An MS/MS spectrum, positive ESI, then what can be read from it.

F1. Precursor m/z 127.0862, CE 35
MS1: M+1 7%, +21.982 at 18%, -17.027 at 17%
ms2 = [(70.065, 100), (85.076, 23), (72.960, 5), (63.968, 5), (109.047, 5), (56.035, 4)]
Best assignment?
The ion is C6H11N2O+. It comes off at 9.4 min.
Peaks:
- 85.076 C4H9N2+ (C2H2O lost)
- 70.065 C4H8N+ (C2H3NO lost)

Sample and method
Sample origin: Homo sapiens
Instrument: Obitrap ID-X Tribrid
Time: 834 days post-mortem
Decomposition stage: Skeletonised
Method: HILIC, positive ESI, metabolomics
Material: tibial bone
Clinical group: deceased body donor
Project: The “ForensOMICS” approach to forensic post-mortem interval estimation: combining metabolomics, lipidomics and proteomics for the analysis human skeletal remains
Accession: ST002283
